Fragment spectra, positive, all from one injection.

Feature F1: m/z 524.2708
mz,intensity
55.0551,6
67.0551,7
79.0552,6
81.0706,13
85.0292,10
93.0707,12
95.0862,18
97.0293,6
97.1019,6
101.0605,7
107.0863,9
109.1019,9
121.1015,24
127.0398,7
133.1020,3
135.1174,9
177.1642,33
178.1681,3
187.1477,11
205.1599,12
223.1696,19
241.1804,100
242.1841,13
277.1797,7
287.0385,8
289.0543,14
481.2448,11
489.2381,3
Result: Ion C23H42NO12+, likely [M+NH4]+ of C23H38O12; structure open. tR 843 s.
Annotated peaks: 241.1804 C14H25O3+; 223.1696 C14H23O2+; 205.1599 C14H21O+; 177.1642 C13H21+; 135.1174 C10H15+; 127.0398 C6H7O3+; 121.1015 C9H13+; 109.1019 C8H13+; 107.0863 C8H11+; 101.0605 C5H9O2+; 97.1019 C7H13+; 97.0293 C5H5O2+; 95.0862 C7H11+; 93.0707 C7H9+; 85.0292 C4H5O2+; 81.0706 C6H9+; 79.0552 C6H7+; 67.0551 C5H7+; 55.0551 C4H7+

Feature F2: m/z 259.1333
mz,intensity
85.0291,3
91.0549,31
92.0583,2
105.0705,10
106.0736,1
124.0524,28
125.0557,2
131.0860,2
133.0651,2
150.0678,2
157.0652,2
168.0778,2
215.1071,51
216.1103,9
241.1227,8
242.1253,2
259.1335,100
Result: Ion C16H19O3+, likely [M+H]+ of C16H18O3; structure open. tR 843 s.
Candidates for C16H18O3 [M+H]+, with the chance of each: CC(O)Cc1cc(=O)cc(CCc2ccccc2)o1 (in silico): 15%; other: 85%
Annotated peaks: 259.1335 C16H19O3+ (precursor); 241.1227 C16H17O2+ (loss of H2O); 215.1071 C14H15O2+ (loss of C2H4O); 124.0524 C7H8O2+•; 105.0705 C8H9+; 91.0549 C7H7+; 85.0291 C4H5O2+

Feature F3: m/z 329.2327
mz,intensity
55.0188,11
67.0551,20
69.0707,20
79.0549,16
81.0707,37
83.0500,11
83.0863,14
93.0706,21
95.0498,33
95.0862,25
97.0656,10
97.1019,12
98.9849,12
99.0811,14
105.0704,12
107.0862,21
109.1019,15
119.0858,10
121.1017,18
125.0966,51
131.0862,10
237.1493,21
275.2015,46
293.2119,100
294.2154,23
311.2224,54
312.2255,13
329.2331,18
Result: The ion is C18H33O5+. tR 857 s.
Annotated peaks: 329.2331 C18H33O5+ (precursor); 311.2224 C18H31O4+ (loss of H2O); 293.2119 C18H29O3+ (loss of 2 H2O); 275.2015 C18H27O2+ (loss of 3 H2O); 131.0862 C10H11+; 125.0966 C8H13O+; 121.1017 C9H13+; 119.0858 C9H11+; 109.1019 C8H13+; 107.0862 C8H11+; 105.0704 C8H9+; 99.0811 C6H11O+; 97.1019 C7H13+; 97.0656 C6H9O+; 95.0862 C7H11+; 95.0498 C6H7O+; 93.0706 C7H9+; 83.0863 C6H11+; 83.0500 C5H7O+; 81.0707 C6H9+; 79.0549 C6H7+; 69.0707 C5H9+; 67.0551 C5H7+; 55.0188 C3H3O+

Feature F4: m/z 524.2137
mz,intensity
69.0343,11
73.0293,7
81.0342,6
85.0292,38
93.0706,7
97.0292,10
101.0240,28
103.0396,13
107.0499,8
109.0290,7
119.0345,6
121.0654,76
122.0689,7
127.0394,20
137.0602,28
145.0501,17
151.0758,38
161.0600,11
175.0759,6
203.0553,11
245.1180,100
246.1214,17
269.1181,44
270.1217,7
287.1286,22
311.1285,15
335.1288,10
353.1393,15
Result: Ion C25H34NO11+, likely [M+NH4]+ of C25H30O11; structure open. tR 856 s.
Candidates for C25H30O11 [M+NH4]+, with the chance of each: COC(=O)CC(=O)OCC1OC(Oc2cc(CCc3cccc(O)c3)cc(OC)c2)C(O)C(O)C1O (in silico): 14%; other: 86%
Annotated peaks: 311.1285 C19H19O4+; 287.1286 C17H19O4+; 269.1181 C17H17O3+; 245.1180 C15H17O3+; 203.0553 C8H11O6+; 175.0759 C11H11O2+; 161.0600 C10H9O2+; 151.0758 C9H11O2+; 145.0501 C6H9O4+; 137.0602 C8H9O2+; 127.0394 C6H7O3+; 121.0654 C8H9O+; 119.0345 C4H7O4+; 109.0290 C6H5O2+; 107.0499 C7H7O+; 103.0396 C4H7O3+; 101.0240 C4H5O3+; 97.0292 C5H5O2+; 93.0706 C7H9+; 85.0292 C4H5O2+; 81.0342 C5H5O+; 73.0293 C3H5O2+; 69.0343 C4H5O+

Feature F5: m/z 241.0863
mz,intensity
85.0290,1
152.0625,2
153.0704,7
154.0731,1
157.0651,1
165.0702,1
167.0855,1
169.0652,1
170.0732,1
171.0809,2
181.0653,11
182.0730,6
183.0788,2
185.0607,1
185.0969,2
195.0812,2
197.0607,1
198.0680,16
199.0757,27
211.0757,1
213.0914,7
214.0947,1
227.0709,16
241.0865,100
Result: The ion is C15H13O3+. tR 857 s.
Annotated peaks: 241.0865 C15H13O3+ (precursor); 227.0709 C14H11O3+ (loss of CH2); 213.0914 C14H13O2+ (loss of CO); 211.0757 C14H11O2+ (loss of CH2O); 199.0757 C13H11O2+ (loss of C2H2O); 198.0680 C13H10O2+•; 197.0607 C13H9O2+ (loss of C2H4O); 195.0812 C14H11O+ (loss of CH2O2); 185.0969 C13H13O+ (loss of C2O2); 182.0730 C13H10O+•; 181.0653 C13H9O+ (loss of C2H4O2); 171.0809 C12H11O+ (loss of C3H2O2); 167.0855 C13H11+ (loss of C2H2O3); 157.0651 C11H9O+ (loss of C4H4O2); 153.0704 C12H9+ (loss of C3H4O3)

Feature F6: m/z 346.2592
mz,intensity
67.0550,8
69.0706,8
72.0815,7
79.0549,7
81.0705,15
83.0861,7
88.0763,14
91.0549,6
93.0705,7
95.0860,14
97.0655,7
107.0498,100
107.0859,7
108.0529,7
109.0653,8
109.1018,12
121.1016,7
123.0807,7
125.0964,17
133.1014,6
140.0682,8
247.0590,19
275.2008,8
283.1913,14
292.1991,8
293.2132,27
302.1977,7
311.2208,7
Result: The ion is C18H36NO5+. tR 834 s.
Annotated peaks: 302.1977 C15H28NO5+ (loss of C3H8); 293.2132 C18H29O3+ (loss of 2 H2O + NH3); 283.1913 C16H27O4+ (loss of C2H9NO); 133.1014 C10H13+; 125.0964 C8H13O+; 123.0807 C8H11O+; 121.1016 C9H13+; 109.1018 C8H13+; 109.0653 C7H9O+; 107.0859 C8H11+; 107.0498 C7H7O+; 97.0655 C6H9O+; 95.0860 C7H11+; 93.0705 C7H9+; 91.0549 C7H7+; 88.0763 C4H10NO+; 83.0861 C6H11+; 81.0705 C6H9+; 79.0549 C6H7+; 72.0815 C4H10N+; 69.0706 C5H9+; 67.0550 C5H7+

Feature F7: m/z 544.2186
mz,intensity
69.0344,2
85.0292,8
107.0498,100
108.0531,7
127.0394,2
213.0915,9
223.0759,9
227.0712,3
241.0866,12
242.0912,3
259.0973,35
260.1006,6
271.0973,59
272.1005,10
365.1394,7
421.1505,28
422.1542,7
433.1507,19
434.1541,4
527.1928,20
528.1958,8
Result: Ion C28H34NO10+, likely [M+NH4]+ of C28H30O10; structure open. tR 860 s.
Annotated peaks: 527.1928 C28H31O10+ (loss of NH3); 433.1507 C22H25O9+; 421.1505 C21H25O9+; 365.1394 C22H21O5+; 271.0973 C16H15O4+; 259.0973 C15H15O4+; 241.0866 C15H13O3+; 223.0759 C15H11O2+; 213.0915 C14H13O2+; 107.0498 C7H7O+; 85.0292 C4H5O2+

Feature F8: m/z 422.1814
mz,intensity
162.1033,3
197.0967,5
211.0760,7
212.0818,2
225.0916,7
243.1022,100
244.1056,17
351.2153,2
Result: Ion C21H28NO8+, likely [M+NH4]+ of C21H24O8; structure open. tR 849 s.
Annotated peaks: 243.1022 C15H15O3+; 225.0916 C15H13O2+; 211.0760 C14H11O2+; 197.0967 C14H13O+

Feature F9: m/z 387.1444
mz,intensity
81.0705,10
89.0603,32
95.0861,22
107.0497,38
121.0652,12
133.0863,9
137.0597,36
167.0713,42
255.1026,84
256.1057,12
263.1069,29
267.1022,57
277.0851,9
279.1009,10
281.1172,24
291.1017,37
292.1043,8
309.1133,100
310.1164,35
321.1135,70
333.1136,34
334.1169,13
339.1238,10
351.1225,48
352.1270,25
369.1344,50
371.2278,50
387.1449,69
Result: The ion is C21H23O7+. tR 849 s.
Annotated peaks: 387.1449 C21H23O7+ (precursor); 369.1344 C21H21O6+ (loss of H2O); 339.1238 C20H19O5+ (loss of CH4O2); 333.1136 C21H17O4+ (loss of 3 H2O); 321.1135 C20H17O4+ (loss of CH6O3); 309.1133 C19H17O4+ (loss of C2H6O3); 267.1022 C17H15O3+; 255.1026 C16H15O3+; 167.0713 C9H11O3+; 137.0597 C8H9O2+; 133.0863 C6H13O3+; 121.0652 C8H9O+; 107.0497 C7H7O+; 95.0861 C7H11+; 89.0603 C4H9O2+; 81.0705 C6H9+

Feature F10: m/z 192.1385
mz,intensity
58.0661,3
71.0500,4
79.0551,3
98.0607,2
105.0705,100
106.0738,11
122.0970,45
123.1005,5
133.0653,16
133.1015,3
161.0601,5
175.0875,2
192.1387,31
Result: Ion C12H18NO+, likely [M+H]+ of C12H17NO; structure open. tR 844 s.
Candidates for C12H17NO [M+H]+, with the chance of each: N-Phenethylisobutyramide, CC(C)C(=O)NCCc1ccccc1: 24%; C4 0 N-Acyl 2-phenylethylamine, CCCC(=O)NCCc1ccccc1: 13%; other: 63%
Annotated peaks: 192.1387 C12H18NO+ (precursor); 133.0653 C9H9O+ (loss of C3H9N); 122.0970 C8H12N+ (loss of C4H6O); 105.0705 C8H9+ (loss of C4H9NO)

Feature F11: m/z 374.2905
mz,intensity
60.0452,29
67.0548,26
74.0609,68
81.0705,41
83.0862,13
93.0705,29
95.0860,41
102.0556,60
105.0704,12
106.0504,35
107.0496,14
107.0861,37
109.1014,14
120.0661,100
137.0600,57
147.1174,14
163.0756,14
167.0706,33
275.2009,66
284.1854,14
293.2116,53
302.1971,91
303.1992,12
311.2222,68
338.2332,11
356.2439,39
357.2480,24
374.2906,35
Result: Ion C20H40NO5+, likely [M+H]+ of C20H39NO5; structure open. tR 842 s.
Annotated peaks: 374.2906 C20H40NO5+ (precursor); 302.1971 C15H28NO5+ (loss of C5H12); 167.0706 C9H11O3+; 163.0756 C10H11O2+; 147.1174 C11H15+; 137.0600 C8H9O2+; 120.0661 C4H10NO3+; 109.1014 C8H13+; 107.0861 C8H11+; 107.0496 C7H7O+; 106.0504 C3H8NO3+; 105.0704 C8H9+; 102.0556 C4H8NO2+; 95.0860 C7H11+; 93.0705 C7H9+; 83.0862 C6H11+; 81.0705 C6H9+; 74.0609 C3H8NO+; 67.0548 C5H7+; 60.0452 C2H6NO+

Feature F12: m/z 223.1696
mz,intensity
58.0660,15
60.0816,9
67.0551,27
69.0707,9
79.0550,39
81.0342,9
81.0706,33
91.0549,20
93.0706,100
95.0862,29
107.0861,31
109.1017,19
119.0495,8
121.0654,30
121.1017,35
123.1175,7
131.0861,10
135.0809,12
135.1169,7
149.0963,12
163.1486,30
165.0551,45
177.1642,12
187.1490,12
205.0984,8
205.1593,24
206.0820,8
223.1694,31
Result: The ion is C14H23O2+. tR 836 s.
Annotated peaks: 223.1694 C14H23O2+ (precursor); 205.1593 C14H21O+ (loss of H2O); 187.1490 C14H19+ (loss of 2 H2O); 177.1642 C13H21+ (loss of CH2O2); 163.1486 C12H19+ (loss of C2H4O2); 149.0963 C10H13O+ (loss of C4H10O); 135.1169 C10H15+ (loss of C4H8O2); 135.0809 C9H11O+ (loss of C5H12O); 123.1175 C9H15+; 121.1017 C9H13+; 121.0654 C8H9O+; 119.0495 C8H7O+; 109.1017 C8H13+; 107.0861 C8H11+; 95.0862 C7H11+; 93.0706 C7H9+; 91.0549 C7H7+; 81.0706 C6H9+; 81.0342 C5H5O+; 79.0550 C6H7+; 69.0707 C5H9+; 67.0551 C5H7+

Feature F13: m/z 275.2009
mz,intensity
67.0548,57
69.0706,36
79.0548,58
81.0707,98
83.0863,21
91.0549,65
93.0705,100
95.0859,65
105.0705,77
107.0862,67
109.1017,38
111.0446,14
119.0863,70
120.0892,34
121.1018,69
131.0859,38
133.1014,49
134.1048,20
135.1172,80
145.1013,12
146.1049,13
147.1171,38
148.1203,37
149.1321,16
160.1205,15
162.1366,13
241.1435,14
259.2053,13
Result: The ion is C18H27O2+. Class: Fatty Acyls. tR 838 s.
Annotated peaks: 147.1171 C11H15+; 145.1013 C11H13+; 135.1172 C10H15+; 133.1014 C10H13+; 131.0859 C10H11+; 121.1018 C9H13+; 119.0863 C9H11+; 111.0446 C6H7O2+; 109.1017 C8H13+; 107.0862 C8H11+; 105.0705 C8H9+; 95.0859 C7H11+; 93.0705 C7H9+; 91.0549 C7H7+; 83.0863 C6H11+; 81.0707 C6H9+; 79.0548 C6H7+; 69.0706 C5H9+; 67.0548 C5H7+

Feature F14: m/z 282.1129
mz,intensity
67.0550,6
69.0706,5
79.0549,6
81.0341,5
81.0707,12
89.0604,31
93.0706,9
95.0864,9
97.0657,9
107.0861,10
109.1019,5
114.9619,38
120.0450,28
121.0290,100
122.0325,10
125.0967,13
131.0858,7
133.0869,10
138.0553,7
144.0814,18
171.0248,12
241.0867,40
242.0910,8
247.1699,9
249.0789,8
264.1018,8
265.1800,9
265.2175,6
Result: The ion is C17H16NO3+. tR 858 s.
Annotated peaks: 241.0867 C15H13O3+ (loss of C2H3N); 144.0814 C10H10N+; 138.0553 C7H8NO2+; 131.0858 C10H11+; 121.0290 C7H5O2+; 120.0450 C7H6NO+; 107.0861 C8H11+; 97.0657 C6H9O+; 95.0864 C7H11+; 93.0706 C7H9+; 81.0707 C6H9+; 81.0341 C5H5O+; 79.0549 C6H7+; 69.0706 C5H9+; 67.0550 C5H7+

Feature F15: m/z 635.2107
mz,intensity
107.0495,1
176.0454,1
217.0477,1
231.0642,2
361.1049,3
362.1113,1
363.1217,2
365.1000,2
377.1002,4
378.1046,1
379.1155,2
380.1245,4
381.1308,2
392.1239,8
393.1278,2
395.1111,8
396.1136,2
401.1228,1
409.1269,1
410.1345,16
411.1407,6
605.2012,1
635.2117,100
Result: Ion C32H36NaO12+, likely [M+Na]+ of C32H36O12; structure open. tR 840 s.
Candidates for C32H36O12 [M+Na]+, with the chance of each: COc1cc(C(=O)C(CO)Oc2c(OC)cc(C3Oc4c(OC)cc(C=CCO)cc4C3CO)cc2OC)cc(OC)c1O (in silico): 17%; other: 83%
Annotated peaks: 635.2117 C32H36NaO12+ (precursor); 605.2012 C31H34NaO11+ (loss of CH2O); 410.1345 C21H23NaO7+•; 401.1228 C19H22NaO8+; 395.1111 C20H20NaO7+; 392.1239 C21H21NaO6+•; 380.1245 C20H21NaO6+•; 363.1217 C20H20NaO5+; 231.0642 C11H12NaO4+; 217.0477 C10H10NaO4+

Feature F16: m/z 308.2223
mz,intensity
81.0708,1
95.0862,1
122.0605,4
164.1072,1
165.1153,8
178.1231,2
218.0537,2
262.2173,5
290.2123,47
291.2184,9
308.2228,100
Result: The ion is C18H30NO3+. Possibly formed in the source. tR 838 s.
Annotated peaks: 308.2228 C18H30NO3+ (precursor); 290.2123 C18H28NO2+ (loss of H2O); 262.2173 C17H28NO+ (loss of CH2O2); 178.1231 C11H16NO+; 165.1153 C10H15NO+•; 122.0605 C7H8NO+

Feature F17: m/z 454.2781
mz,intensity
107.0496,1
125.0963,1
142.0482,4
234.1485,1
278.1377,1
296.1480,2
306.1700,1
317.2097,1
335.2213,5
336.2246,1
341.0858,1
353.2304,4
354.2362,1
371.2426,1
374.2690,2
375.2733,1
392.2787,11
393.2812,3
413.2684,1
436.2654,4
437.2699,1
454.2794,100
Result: Ion C22H41NNaO7+, likely [M+Na]+ of C22H41NO7; structure open. tR 843 s.
Annotated peaks: 454.2794 C22H41NNaO7+ (precursor); 392.2787 C21H39NNaO4+ (loss of CH2O3); 374.2690 C21H37NNaO3+ (loss of CH4O4); 371.2426 C18H36NaO6+ (loss of C4H5NO); 335.2213 C18H32NaO4+; 317.2097 C18H30NaO3+; 306.1700 C15H25NNaO4+; 296.1480 C13H23NNaO5+; 278.1377 C13H21NNaO4+; 234.1485 C12H21NNaO2+; 142.0482 C4H9NNaO3+; 125.0963 C8H13O+; 107.0496 C7H7O+

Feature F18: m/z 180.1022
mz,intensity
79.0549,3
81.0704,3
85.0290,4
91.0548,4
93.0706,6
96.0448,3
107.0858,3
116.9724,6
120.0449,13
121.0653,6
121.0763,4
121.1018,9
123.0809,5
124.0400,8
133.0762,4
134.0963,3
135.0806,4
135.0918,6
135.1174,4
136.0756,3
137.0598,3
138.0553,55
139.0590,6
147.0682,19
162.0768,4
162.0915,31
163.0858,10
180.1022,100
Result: Ion C10H14NO2+, likely [M+H]+ of C10H13NO2; structure open. tR 841 s.
Annotated peaks: 180.1022 C10H14NO2+ (precursor); 162.0915 C10H12NO+ (loss of H2O); 147.0682 C9H9NO+•; 138.0553 C7H8NO2+ (loss of C3H6); 137.0598 C8H9O2+ (loss of C2H5N); 136.0756 C8H10NO+ (loss of C2H4O); 135.0806 C9H11O+ (loss of CH3NO); 134.0963 C9H12N+ (loss of CH2O2); 124.0400 C6H6NO2+ (loss of C4H8); 123.0809 C8H11O+ (loss of C2H3NO); 121.1018 C9H13+ (loss of CHNO2); 121.0653 C8H9O+ (loss of C2H5NO); 120.0449 C7H6NO+ (loss of C3H8O); 107.0858 C8H11+ (loss of C2H3NO2); 96.0448 C5H6NO+ (loss of C5H8O); 93.0706 C7H9+ (loss of C3H5NO2); 91.0548 C7H7+ (loss of C3H7NO2); 85.0290 C4H5O2+ (loss of C6H9N); 81.0704 C6H9+ (loss of C4H5NO2); 79.0549 C6H7+

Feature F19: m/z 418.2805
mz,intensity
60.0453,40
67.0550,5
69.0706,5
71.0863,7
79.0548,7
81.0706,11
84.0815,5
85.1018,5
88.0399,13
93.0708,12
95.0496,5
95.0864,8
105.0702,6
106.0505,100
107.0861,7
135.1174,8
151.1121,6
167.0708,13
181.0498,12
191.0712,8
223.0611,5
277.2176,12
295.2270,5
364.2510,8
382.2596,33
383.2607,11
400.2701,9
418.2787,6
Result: Ion C21H40NO7+, likely [M+H]+ of C21H39NO7; structure open. Class: Carboxylic acids and derivatives. tR 860 s.
Annotated peaks: 418.2787 C21H40NO7+ (precursor); 382.2596 C21H36NO5+ (loss of 2 H2O); 364.2510 C21H34NO4+ (loss of 3 H2O); 277.2176 C18H29O2+; 223.0611 C11H11O5+; 191.0712 C11H11O3+; 181.0498 C9H9O4+; 167.0708 C9H11O3+; 151.1121 C10H15O+; 135.1174 C10H15+; 107.0861 C8H11+; 106.0505 C3H8NO3+; 105.0702 C8H9+; 95.0864 C7H11+; 95.0496 C6H7O+; 93.0708 C7H9+; 88.0399 C3H6NO2+; 85.1018 C6H13+; 84.0815 C5H10N+; 81.0706 C6H9+; 79.0548 C6H7+; 71.0863 C5H11+; 69.0706 C5H9+; 67.0550 C5H7+; 60.0453 C2H6NO+

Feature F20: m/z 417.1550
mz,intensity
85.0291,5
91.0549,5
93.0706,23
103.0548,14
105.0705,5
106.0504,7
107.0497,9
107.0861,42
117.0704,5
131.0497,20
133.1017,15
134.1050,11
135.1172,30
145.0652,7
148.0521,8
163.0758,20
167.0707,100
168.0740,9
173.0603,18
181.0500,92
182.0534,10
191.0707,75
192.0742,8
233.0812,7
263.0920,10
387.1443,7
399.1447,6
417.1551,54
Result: The ion is C22H25O8+. tR 851 s.
Annotated peaks: 417.1551 C22H25O8+ (precursor); 399.1447 C22H23O7+ (loss of H2O); 263.0920 C14H15O5+; 233.0812 C13H13O4+; 191.0707 C11H11O3+; 181.0500 C9H9O4+; 173.0603 C11H9O2+; 167.0707 C9H11O3+; 163.0758 C10H11O2+; 145.0652 C10H9O+; 135.1172 C10H15+; 133.1017 C10H13+; 131.0497 C9H7O+; 117.0704 C9H9+; 107.0861 C8H11+; 107.0497 C7H7O+; 105.0705 C8H9+; 103.0548 C8H7+; 93.0706 C7H9+; 91.0549 C7H7+; 85.0291 C4H5O2+

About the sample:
Organism or sample type: Cyrtopodium glutiniferum
Mass spectrometer: Q Exactive Plus
Preparation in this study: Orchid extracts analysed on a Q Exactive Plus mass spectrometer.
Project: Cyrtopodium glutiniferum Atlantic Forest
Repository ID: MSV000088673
